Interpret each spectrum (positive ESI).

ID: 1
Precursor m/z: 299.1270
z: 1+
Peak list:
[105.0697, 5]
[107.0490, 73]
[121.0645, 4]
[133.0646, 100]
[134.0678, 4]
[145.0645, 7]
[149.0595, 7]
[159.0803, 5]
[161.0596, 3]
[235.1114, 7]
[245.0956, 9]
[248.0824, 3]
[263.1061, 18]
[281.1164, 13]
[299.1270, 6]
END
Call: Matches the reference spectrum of Enterolactone. Formula C18H18O4, ion [M+H]+, structure O=C1OCC(Cc2cccc(O)c2)C1Cc1cccc(O)c1. RT = 254 s.
Peaks: m/z 299.1270 precursor; m/z 281.1164 C18H17O3+ (loss of H2O); m/z 263.1061 C18H15O2+ (loss of 2 H2O); m/z 245.0956 C18H13O+ (loss of 3 H2O); m/z 235.1114 C17H15O+ (loss of CH2O2 + H2O); m/z 161.0596 C10H9O2+ (loss of C8H10O2); m/z 159.0803 C11H11O+ (loss of C7H8O3); m/z 149.0595 C9H9O2+ (loss of C9H10O2); m/z 145.0645 C10H9O+ (loss of C8H10O3); m/z 133.0646 C9H9O+ (loss of C9H10O3); m/z 121.0645 C8H9O+ (loss of C10H10O3); m/z 107.0490 C7H7O+ (piece *Cc1cccc(O)c1); m/z 105.0697 C8H9+ (loss of C10H10O4)

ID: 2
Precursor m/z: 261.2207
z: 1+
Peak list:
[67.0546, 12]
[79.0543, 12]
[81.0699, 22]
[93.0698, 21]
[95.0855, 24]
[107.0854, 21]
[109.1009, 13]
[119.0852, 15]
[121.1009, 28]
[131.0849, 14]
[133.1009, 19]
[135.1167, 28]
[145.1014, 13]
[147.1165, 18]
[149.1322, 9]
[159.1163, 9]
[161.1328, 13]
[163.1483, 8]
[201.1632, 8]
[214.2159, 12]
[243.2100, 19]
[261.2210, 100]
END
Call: The ion is C18H29O+. Class: Fatty Acyls. (p = 1.00). RT = 262 s.
Peaks: m/z 261.2210 precursor; m/z 243.2100 C18H27+ (loss of H2O); m/z 201.1632 C15H21+ (loss of C3H8O); m/z 163.1483 C12H19+ (loss of C6H10O); m/z 161.1328 C12H17+ (loss of C6H12O); m/z 159.1163 C12H15+ (loss of C6H14O); m/z 149.1322 C11H17+ (loss of C7H12O); m/z 147.1165 C11H15+ (loss of C7H14O); m/z 145.1014 C11H13+ (loss of C7H16O); m/z 135.1167 C10H15+ (loss of C8H14O); m/z 133.1009 C10H13+ (loss of C8H16O); m/z 131.0849 C10H11+ (loss of C8H18O); m/z 121.1009 C9H13+ (loss of C9H16O); m/z 119.0852 C9H11+ (loss of C9H18O); m/z 109.1009 C8H13+ (loss of C10H16O); m/z 107.0854 C8H11+ (loss of C10H18O); m/z 95.0855 C7H11+ (loss of C11H18O); m/z 93.0698 C7H9+ (loss of C11H20O); m/z 81.0699 C6H9+ (loss of C12H20O); m/z 79.0543 C6H7+ (loss of C12H22O); m/z 67.0546 C5H7+ (loss of C13H22O)

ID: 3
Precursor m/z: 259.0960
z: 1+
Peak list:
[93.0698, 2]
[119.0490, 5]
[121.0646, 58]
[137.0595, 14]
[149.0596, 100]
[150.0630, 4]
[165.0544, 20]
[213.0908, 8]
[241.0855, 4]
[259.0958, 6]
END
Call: O-Desmethylangolensin, CC(C(=O)c1ccc(O)cc1O)c1ccc(O)cc1; C15H14O4, [M+H]+. No standard was run. Class: Stilbenes. (p = 0.97). RT = 266 s.
Peaks: m/z 259.0958 precursor; m/z 213.0908 C14H13O2+ (loss of CH2O2); m/z 165.0544 C9H9O3+ (piece *C(C)C(=O)c1ccc(O)cc1O); m/z 149.0596 C9H9O2+ (piece *C(=O)C(C)c1ccc(O)cc1); m/z 137.0595 C8H9O2+ (loss of C7H6O2); m/z 121.0646 C8H9O+ (piece *C(C)c1ccc(O)cc1); m/z 119.0490 C8H7O+ (loss of C7H8O3)
Possible structures for C15H14O4 [M+H]+ (probability): 0.97 O-Desmethylangolensin, CC(C(=O)c1ccc(O)cc1O)c1ccc(O)cc1; 0.03 not listed

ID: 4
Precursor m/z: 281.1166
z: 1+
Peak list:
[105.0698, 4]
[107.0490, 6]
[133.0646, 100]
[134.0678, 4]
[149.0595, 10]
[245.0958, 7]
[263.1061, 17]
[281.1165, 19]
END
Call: The ion is C18H17O3+. Class: Furanoid lignans. (p = 0.98). RT = 255 s.
Peaks: m/z 281.1165 precursor; m/z 263.1061 C18H15O2+ (loss of H2O); m/z 245.0958 C18H13O+ (loss of 2 H2O); m/z 149.0595 C9H9O2+ (loss of C9H8O); m/z 133.0646 C9H9O+ (loss of C9H8O2); m/z 107.0490 C7H7O+ (loss of C11H10O2)
Possible structures for C18H18O4 [M+H-H2O]+ (probability): 0.30 Enterolactone, O=C1OCC(Cc2cccc(O)c2)C1Cc1cccc(O)c1; 0.70 not listed

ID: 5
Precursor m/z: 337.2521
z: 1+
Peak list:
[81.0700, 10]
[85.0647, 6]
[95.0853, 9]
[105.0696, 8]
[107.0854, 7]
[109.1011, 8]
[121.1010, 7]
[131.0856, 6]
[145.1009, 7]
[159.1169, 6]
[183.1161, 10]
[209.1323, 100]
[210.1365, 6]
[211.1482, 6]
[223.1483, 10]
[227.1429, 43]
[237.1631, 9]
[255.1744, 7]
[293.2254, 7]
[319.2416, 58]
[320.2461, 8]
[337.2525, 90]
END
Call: Ion formula probably C24H33O+. (p = 0.84). RT = 257 s.
Peaks: m/z 337.2525 precursor; m/z 319.2416 C24H31+ (loss of H2O); m/z 293.2254 C22H29+ (loss of C2H4O); m/z 255.1744 C18H23O+ (loss of C6H10); m/z 237.1631 C18H21+ (loss of C6H12O); m/z 227.1429 C16H19O+ (loss of C8H14); m/z 223.1483 C17H19+ (loss of C7H14O); m/z 211.1482 C16H19+ (loss of C8H14O); m/z 209.1323 C16H17+ (loss of C8H16O); m/z 183.1161 C14H15+ (loss of C10H18O); m/z 159.1169 C12H15+ (loss of C12H18O); m/z 145.1009 C11H13+ (loss of C13H20O); m/z 131.0856 C10H11+; m/z 121.1010 C9H13+; m/z 109.1011 C8H13+; m/z 107.0854 C8H11+; m/z 105.0696 C8H9+; m/z 95.0853 C7H11+; m/z 85.0647 C5H9O+; m/z 81.0700 C6H9+

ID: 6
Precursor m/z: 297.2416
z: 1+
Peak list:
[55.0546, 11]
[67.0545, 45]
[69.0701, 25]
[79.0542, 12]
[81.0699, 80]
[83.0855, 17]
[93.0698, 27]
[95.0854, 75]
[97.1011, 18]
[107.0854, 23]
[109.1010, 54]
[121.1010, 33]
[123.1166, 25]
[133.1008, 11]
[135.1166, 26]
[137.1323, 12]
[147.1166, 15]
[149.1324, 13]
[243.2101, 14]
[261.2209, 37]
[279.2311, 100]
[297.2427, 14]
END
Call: The ion is C18H33O3+. (p = 1.00). RT = 261 s.
Peaks: m/z 297.2427 precursor; m/z 279.2311 C18H31O2+ (loss of H2O); m/z 261.2209 C18H29O+ (loss of 2 H2O); m/z 243.2101 C18H27+ (loss of 3 H2O); m/z 149.1324 C11H17+ (loss of C7H16O3); m/z 147.1166 C11H15+ (loss of C7H18O3); m/z 137.1323 C10H17+ (loss of C8H16O3); m/z 135.1166 C10H15+ (loss of C8H18O3); m/z 133.1008 C10H13+ (loss of C8H20O3); m/z 123.1166 C9H15+ (loss of C9H18O3); m/z 121.1010 C9H13+ (loss of C9H20O3); m/z 109.1010 C8H13+ (loss of C10H20O3); m/z 107.0854 C8H11+ (loss of C10H22O3); m/z 97.1011 C7H13+; m/z 95.0854 C7H11+; m/z 93.0698 C7H9+; m/z 83.0855 C6H11+; m/z 81.0699 C6H9+; m/z 79.0542 C6H7+; m/z 69.0701 C5H9+; m/z 67.0545 C5H7+; m/z 55.0546 C4H7+

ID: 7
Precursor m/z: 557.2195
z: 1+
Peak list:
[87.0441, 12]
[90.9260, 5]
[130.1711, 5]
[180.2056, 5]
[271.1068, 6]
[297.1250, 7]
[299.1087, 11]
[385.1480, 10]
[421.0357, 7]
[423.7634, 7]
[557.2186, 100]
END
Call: Unknown. RT = 256 s

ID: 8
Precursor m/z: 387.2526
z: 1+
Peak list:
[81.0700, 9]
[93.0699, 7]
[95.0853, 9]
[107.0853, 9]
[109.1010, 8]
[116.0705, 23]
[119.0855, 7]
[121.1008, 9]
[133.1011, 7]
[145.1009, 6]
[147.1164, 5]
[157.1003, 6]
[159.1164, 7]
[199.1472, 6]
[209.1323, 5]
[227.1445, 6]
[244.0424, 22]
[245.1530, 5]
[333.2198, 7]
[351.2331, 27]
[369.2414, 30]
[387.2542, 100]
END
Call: The ion is C24H35O4+. Class: Steroids and steroid derivatives. (p = 1.00). RT = 268 s.
Peaks: m/z 387.2542 precursor; m/z 369.2414 C24H33O3+ (loss of H2O); m/z 333.2198 C24H29O+ (loss of 3 H2O); m/z 245.1530 C16H21O2+ (loss of C8H14O2); m/z 209.1323 C16H17+ (loss of C8H18O4); m/z 199.1472 C15H19+ (loss of C9H16O4); m/z 159.1164 C12H15+; m/z 157.1003 C12H13+; m/z 147.1164 C11H15+; m/z 145.1009 C11H13+; m/z 133.1011 C10H13+; m/z 121.1008 C9H13+; m/z 119.0855 C9H11+; m/z 109.1010 C8H13+; m/z 107.0853 C8H11+; m/z 95.0853 C7H11+; m/z 93.0699 C7H9+; m/z 81.0700 C6H9+

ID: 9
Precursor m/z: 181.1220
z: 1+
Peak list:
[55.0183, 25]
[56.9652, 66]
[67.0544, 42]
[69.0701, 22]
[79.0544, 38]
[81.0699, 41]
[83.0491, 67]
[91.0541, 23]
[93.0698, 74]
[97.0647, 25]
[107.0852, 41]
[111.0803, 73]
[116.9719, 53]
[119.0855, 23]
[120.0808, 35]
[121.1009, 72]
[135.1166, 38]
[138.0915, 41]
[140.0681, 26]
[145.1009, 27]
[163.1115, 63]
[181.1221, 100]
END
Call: The ion is best explained as C11H17O2+. RT = 261 s.
Peaks: m/z 181.1221 precursor; m/z 163.1115 C11H15O+ (loss of H2O); m/z 145.1009 C11H13+ (loss of 2 H2O); m/z 135.1166 C10H15+ (loss of CH2O2); m/z 121.1009 C9H13+ (loss of C2H4O2); m/z 119.0855 C9H11+ (loss of C2H6O2); m/z 111.0803 C7H11O+ (loss of C4H6O); m/z 107.0852 C8H11+ (loss of C3H6O2); m/z 97.0647 C6H9O+ (loss of C5H8O); m/z 93.0698 C7H9+ (loss of C4H8O2); m/z 91.0541 C7H7+ (loss of C4H10O2); m/z 83.0491 C5H7O+ (loss of C6H10O); m/z 81.0699 C6H9+ (loss of C5H8O2); m/z 79.0544 C6H7+ (loss of C5H10O2); m/z 69.0701 C5H9+ (loss of C6H8O2); m/z 67.0544 C5H7+ (loss of C6H10O2); m/z 55.0183 C3H3O+ (loss of C8H14O)

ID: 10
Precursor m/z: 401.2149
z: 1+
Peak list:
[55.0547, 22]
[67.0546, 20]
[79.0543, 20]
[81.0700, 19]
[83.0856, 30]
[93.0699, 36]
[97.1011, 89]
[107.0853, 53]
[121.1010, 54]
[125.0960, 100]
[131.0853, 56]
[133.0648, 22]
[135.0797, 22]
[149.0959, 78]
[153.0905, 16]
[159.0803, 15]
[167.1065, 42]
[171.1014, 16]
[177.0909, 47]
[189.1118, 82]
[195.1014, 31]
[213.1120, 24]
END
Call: C20H33O8+; most likely C20H32O8 as [M+H]+. No structure assigned. (p = 0.92). RT = 256 s.
Peaks: m/z 213.1120 C11H17O4+ (loss of C9H16O4); m/z 195.1014 C11H15O3+; m/z 189.1118 C9H17O4+; m/z 177.0909 C11H13O2+; m/z 171.1014 C9H15O3+; m/z 167.1065 C10H15O2+; m/z 159.0803 C11H11O+; m/z 153.0905 C9H13O2+; m/z 149.0959 C10H13O+; m/z 135.0797 C9H11O+; m/z 133.0648 C9H9O+; m/z 131.0853 C10H11+; m/z 125.0960 C8H13O+; m/z 121.1010 C9H13+; m/z 107.0853 C8H11+; m/z 97.1011 C7H13+; m/z 93.0699 C7H9+; m/z 83.0856 C6H11+; m/z 81.0700 C6H9+; m/z 79.0543 C6H7+; m/z 67.0546 C5H7+; m/z 55.0547 C4H7+

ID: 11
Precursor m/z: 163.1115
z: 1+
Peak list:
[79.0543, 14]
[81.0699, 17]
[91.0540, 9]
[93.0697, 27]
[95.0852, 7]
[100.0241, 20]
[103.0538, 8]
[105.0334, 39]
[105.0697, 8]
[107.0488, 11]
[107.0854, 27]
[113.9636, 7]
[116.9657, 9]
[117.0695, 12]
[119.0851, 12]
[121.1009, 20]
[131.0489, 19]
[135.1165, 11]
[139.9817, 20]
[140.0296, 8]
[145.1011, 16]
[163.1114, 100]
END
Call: The ion is C11H15O+. (p = 1.00). RT = 262 s.
Peaks: m/z 163.1114 precursor; m/z 145.1011 C11H13+ (loss of H2O); m/z 135.1165 C10H15+ (loss of CO); m/z 121.1009 C9H13+ (loss of C2H2O); m/z 119.0851 C9H11+ (loss of C2H4O); m/z 117.0695 C9H9+ (loss of C2H6O); m/z 107.0854 C8H11+ (loss of C3H4O); m/z 107.0488 C7H7O+ (loss of C4H8); m/z 105.0697 C8H9+ (loss of C3H6O); m/z 105.0334 C7H5O+ (loss of C4H10); m/z 103.0538 C8H7+ (loss of C3H8O); m/z 95.0852 C7H11+ (loss of C4H4O); m/z 93.0697 C7H9+ (loss of C4H6O); m/z 91.0540 C7H7+ (loss of C4H8O); m/z 81.0699 C6H9+ (loss of C5H6O); m/z 79.0543 C6H7+ (loss of C5H8O)

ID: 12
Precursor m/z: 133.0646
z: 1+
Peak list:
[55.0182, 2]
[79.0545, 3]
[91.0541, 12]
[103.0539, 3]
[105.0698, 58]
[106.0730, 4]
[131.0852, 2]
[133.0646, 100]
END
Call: The ion is C9H9O+. (p = 1.00). RT = 255 s.
Peaks: m/z 133.0646 precursor; m/z 105.0698 C8H9+ (loss of CO); m/z 103.0539 C8H7+ (loss of CH2O); m/z 91.0541 C7H7+ (loss of C2H2O); m/z 79.0545 C6H7+ (loss of C3H2O)

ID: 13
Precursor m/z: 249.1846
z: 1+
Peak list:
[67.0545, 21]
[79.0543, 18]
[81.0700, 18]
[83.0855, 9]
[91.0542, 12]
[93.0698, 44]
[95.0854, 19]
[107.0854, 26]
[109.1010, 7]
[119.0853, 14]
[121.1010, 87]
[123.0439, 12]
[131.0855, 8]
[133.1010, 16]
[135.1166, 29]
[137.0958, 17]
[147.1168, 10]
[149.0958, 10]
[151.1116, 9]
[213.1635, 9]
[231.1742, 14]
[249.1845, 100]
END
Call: The ion is C16H25O2+. (p = 1.00). RT = 267 s.
Peaks: m/z 249.1845 precursor; m/z 231.1742 C16H23O+ (loss of H2O); m/z 213.1635 C16H21+ (loss of 2 H2O); m/z 151.1116 C10H15O+ (loss of C6H10O); m/z 149.0958 C10H13O+ (loss of C6H12O); m/z 147.1168 C11H15+ (loss of C5H10O2); m/z 137.0958 C9H13O+ (loss of C7H12O); m/z 135.1166 C10H15+ (loss of C6H10O2); m/z 133.1010 C10H13+ (loss of C6H12O2); m/z 131.0855 C10H11+ (loss of C6H14O2); m/z 123.0439 C7H7O2+ (loss of C9H18); m/z 121.1010 C9H13+ (loss of C7H12O2); m/z 119.0853 C9H11+ (loss of C7H14O2); m/z 109.1010 C8H13+ (loss of C8H12O2); m/z 107.0854 C8H11+ (loss of C8H14O2); m/z 95.0854 C7H11+ (loss of C9H14O2); m/z 93.0698 C7H9+ (loss of C9H16O2); m/z 91.0542 C7H7+ (loss of C9H18O2); m/z 83.0855 C6H11+ (loss of C10H14O2); m/z 81.0700 C6H9+ (loss of C10H16O2); m/z 79.0543 C6H7+ (loss of C10H18O2); m/z 67.0545 C5H7+ (loss of C11H18O2)

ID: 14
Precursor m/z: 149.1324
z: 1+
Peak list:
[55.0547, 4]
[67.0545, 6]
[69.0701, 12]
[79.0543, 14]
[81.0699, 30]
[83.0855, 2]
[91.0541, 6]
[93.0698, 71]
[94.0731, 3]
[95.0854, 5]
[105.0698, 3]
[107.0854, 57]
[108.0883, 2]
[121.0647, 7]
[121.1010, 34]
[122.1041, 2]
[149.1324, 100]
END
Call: The ion is C11H17+. (p = 1.00). RT = 265 s.
Peaks: m/z 149.1324 precursor; m/z 121.1010 C9H13+ (loss of C2H4); m/z 107.0854 C8H11+ (loss of C3H6); m/z 95.0854 C7H11+ (loss of C4H6); m/z 93.0698 C7H9+ (loss of C4H8); m/z 91.0541 C7H7+ (loss of C4H10); m/z 81.0699 C6H9+ (loss of C5H8); m/z 79.0543 C6H7+ (loss of C5H10); m/z 69.0701 C5H9+ (loss of C6H8); m/z 67.0545 C5H7+ (loss of C6H10); m/z 55.0547 C4H7+ (loss of C7H10)

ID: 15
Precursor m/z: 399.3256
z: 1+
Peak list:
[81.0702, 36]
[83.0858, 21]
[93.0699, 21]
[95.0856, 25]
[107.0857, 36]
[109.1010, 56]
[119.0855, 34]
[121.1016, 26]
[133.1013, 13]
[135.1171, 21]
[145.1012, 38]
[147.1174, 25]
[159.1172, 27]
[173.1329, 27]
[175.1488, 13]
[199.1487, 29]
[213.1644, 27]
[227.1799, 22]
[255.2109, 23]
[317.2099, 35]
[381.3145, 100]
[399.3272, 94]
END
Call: The ion is C27H43O2+. Class: Steroids and steroid derivatives. (p = 1.00). RT = 264 s.
Peaks: m/z 399.3272 precursor; m/z 381.3145 C27H41O+ (loss of H2O); m/z 255.2109 C19H27+ (loss of C8H16O2); m/z 227.1799 C17H23+ (loss of C10H20O2); m/z 213.1644 C16H21+ (loss of C11H22O2); m/z 199.1487 C15H19+; m/z 175.1488 C13H19+; m/z 173.1329 C13H17+; m/z 159.1172 C12H15+; m/z 147.1174 C11H15+; m/z 145.1012 C11H13+; m/z 135.1171 C10H15+; m/z 133.1013 C10H13+; m/z 121.1016 C9H13+; m/z 119.0855 C9H11+; m/z 109.1010 C8H13+; m/z 107.0857 C8H11+; m/z 95.0856 C7H11+; m/z 93.0699 C7H9+; m/z 83.0858 C6H11+; m/z 81.0702 C6H9+

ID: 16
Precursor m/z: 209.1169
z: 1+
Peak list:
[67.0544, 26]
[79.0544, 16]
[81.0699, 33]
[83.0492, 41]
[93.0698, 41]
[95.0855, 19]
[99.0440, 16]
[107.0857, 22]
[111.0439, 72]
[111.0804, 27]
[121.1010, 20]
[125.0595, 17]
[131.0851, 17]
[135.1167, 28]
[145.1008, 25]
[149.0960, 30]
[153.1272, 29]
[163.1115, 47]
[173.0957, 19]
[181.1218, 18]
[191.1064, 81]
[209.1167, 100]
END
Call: The ion is C12H17O3+. (p = 1.00). RT = 260 s.
Peaks: m/z 209.1167 precursor; m/z 191.1064 C12H15O2+ (loss of H2O); m/z 181.1218 C11H17O2+ (loss of CO); m/z 173.0957 C12H13O+ (loss of 2 H2O); m/z 163.1115 C11H15O+ (loss of CH2O2); m/z 153.1272 C10H17O+ (loss of C2O2); m/z 149.0960 C10H13O+ (loss of C2H4O2); m/z 145.1008 C11H13+ (loss of CH2O2 + H2O); m/z 135.1167 C10H15+ (loss of C2H2O3); m/z 131.0851 C10H11+ (loss of C2H6O3); m/z 125.0595 C7H9O2+ (loss of C5H8O); m/z 121.1010 C9H13+ (loss of C3H4O3); m/z 111.0804 C7H11O+ (loss of C5H6O2); m/z 111.0439 C6H7O2+ (loss of C6H10O); m/z 107.0857 C8H11+ (loss of C4H6O3); m/z 99.0440 C5H7O2+ (loss of C7H10O); m/z 95.0855 C7H11+ (loss of C5H6O3); m/z 93.0698 C7H9+ (loss of C5H8O3); m/z 83.0492 C5H7O+ (loss of C7H10O2); m/z 81.0699 C6H9+ (loss of C6H8O3); m/z 79.0544 C6H7+ (loss of C6H10O3); m/z 67.0544 C5H7+ (loss of C7H10O3)

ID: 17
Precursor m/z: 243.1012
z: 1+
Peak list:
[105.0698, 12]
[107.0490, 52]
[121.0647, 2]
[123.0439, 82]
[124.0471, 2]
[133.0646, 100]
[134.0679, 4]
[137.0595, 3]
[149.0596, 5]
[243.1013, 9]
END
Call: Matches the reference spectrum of Equol. Formula C15H14O3, ion [M+H]+, structure c12ccc(O)cc1OCC(c1ccc(O)cc1)C2. Class: Isoflavonoids. RT = 251 s.
Peaks: m/z 243.1013 precursor; m/z 149.0596 C9H9O2+ (piece *C1COc2cc(O)ccc2C1); m/z 137.0595 C8H9O2+ (loss of C7H6O); m/z 133.0646 C9H9O+ (loss of C6H6O2); m/z 123.0439 C7H7O2+ (loss of C8H8O); m/z 121.0647 C8H9O+ (loss of C7H6O2); m/z 107.0490 C7H7O+ hydroxybenzyl; m/z 105.0698 C8H9+ (loss of C7H6O3)

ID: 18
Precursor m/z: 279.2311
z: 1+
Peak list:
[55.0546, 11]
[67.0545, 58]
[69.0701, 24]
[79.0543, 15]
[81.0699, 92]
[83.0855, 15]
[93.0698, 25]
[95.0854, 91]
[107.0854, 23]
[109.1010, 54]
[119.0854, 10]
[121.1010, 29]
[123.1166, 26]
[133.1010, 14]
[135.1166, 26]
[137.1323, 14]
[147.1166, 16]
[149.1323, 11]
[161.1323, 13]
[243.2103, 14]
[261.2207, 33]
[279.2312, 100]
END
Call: The ion is C18H31O2+. Class: Fatty Acyls. (p = 1.00). RT = 262 s.
Peaks: m/z 279.2312 precursor; m/z 261.2207 C18H29O+ (loss of H2O); m/z 243.2103 C18H27+ (loss of 2 H2O); m/z 161.1323 C12H17+ (loss of C6H14O2); m/z 149.1323 C11H17+ (loss of C7H14O2); m/z 147.1166 C11H15+ (loss of C7H16O2); m/z 137.1323 C10H17+ (loss of C8H14O2); m/z 135.1166 C10H15+ (loss of C8H16O2); m/z 133.1010 C10H13+ (loss of C8H18O2); m/z 123.1166 C9H15+ (loss of C9H16O2); m/z 121.1010 C9H13+ (loss of C9H18O2); m/z 119.0854 C9H11+ (loss of C9H20O2); m/z 109.1010 C8H13+ (loss of C10H18O2); m/z 107.0854 C8H11+ (loss of C10H20O2); m/z 95.0854 C7H11+ (loss of C11H20O2); m/z 93.0698 C7H9+ (loss of C11H22O2); m/z 83.0855 C6H11+ (loss of C12H20O2); m/z 81.0699 C6H9+ (loss of C12H22O2); m/z 79.0543 C6H7+; m/z 69.0701 C5H9+; m/z 67.0545 C5H7+; m/z 55.0546 C4H7+

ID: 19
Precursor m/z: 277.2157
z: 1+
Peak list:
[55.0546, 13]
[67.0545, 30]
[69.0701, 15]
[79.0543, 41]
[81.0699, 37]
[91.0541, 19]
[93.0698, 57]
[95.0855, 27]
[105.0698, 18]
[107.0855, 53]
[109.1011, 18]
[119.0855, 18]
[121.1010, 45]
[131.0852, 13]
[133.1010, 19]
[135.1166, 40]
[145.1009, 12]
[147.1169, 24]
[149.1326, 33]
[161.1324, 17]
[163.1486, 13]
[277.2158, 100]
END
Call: The ion is C18H29O2+. (p = 1.00). RT = 268 s.
Peaks: m/z 277.2158 precursor; m/z 163.1486 C12H19+ (loss of C6H10O2); m/z 161.1324 C12H17+ (loss of C6H12O2); m/z 149.1326 C11H17+ (loss of C7H12O2); m/z 147.1169 C11H15+ (loss of C7H14O2); m/z 145.1009 C11H13+ (loss of C7H16O2); m/z 135.1166 C10H15+ (loss of C8H14O2); m/z 133.1010 C10H13+ (loss of C8H16O2); m/z 131.0852 C10H11+ (loss of C8H18O2); m/z 121.1010 C9H13+ (loss of C9H16O2); m/z 119.0855 C9H11+ (loss of C9H18O2); m/z 109.1011 C8H13+ (loss of C10H16O2); m/z 107.0855 C8H11+ (loss of C10H18O2); m/z 105.0698 C8H9+ (loss of C10H20O2); m/z 95.0855 C7H11+ (loss of C11H18O2); m/z 93.0698 C7H9+ (loss of C11H20O2); m/z 91.0541 C7H7+ (loss of C11H22O2); m/z 81.0699 C6H9+ (loss of C12H20O2); m/z 79.0543 C6H7+ (loss of C12H22O2); m/z 69.0701 C5H9+; m/z 67.0545 C5H7+; m/z 55.0546 C4H7+

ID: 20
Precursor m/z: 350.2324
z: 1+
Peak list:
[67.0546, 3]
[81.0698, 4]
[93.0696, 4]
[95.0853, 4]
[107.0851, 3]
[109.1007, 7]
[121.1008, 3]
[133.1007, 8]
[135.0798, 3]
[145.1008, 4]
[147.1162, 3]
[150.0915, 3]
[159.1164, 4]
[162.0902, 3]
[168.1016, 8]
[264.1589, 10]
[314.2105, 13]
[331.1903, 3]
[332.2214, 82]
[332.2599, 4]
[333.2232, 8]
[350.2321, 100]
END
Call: The ion is C20H32NO4+. (p = 1.00). RT = 249 s.
Peaks: m/z 350.2321 precursor; m/z 332.2214 C20H30NO3+ (loss of H2O); m/z 314.2105 C20H28NO2+ (loss of 2 H2O); m/z 264.1589 C15H22NO3+ (loss of C5H10O); m/z 168.1016 C9H14NO2+ (loss of C11H18O2); m/z 159.1164 C12H15+ (loss of C8H17NO4); m/z 145.1008 C11H13+; m/z 133.1007 C10H13+; m/z 109.1007 C8H13+; m/z 107.0851 C8H11+; m/z 95.0853 C7H11+; m/z 93.0696 C7H9+; m/z 81.0698 C6H9+

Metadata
Sample origin: Mus musculus
Mass spectrometer: Q Exactive
Time: surgery
Strain: C57BL/6N
Latitude and longitude as deposited: 42.06 N, 87.67 W
Extract: methanol-water (1:1)
Sleep: sleep deprivation
Treatment: BBS (control)
Material: stool
Method: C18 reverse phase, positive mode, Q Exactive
Dataset: ONR Primary - Stool
Keywords: sleep, GNPS, ONR, Stool, Metabolomics
Accession: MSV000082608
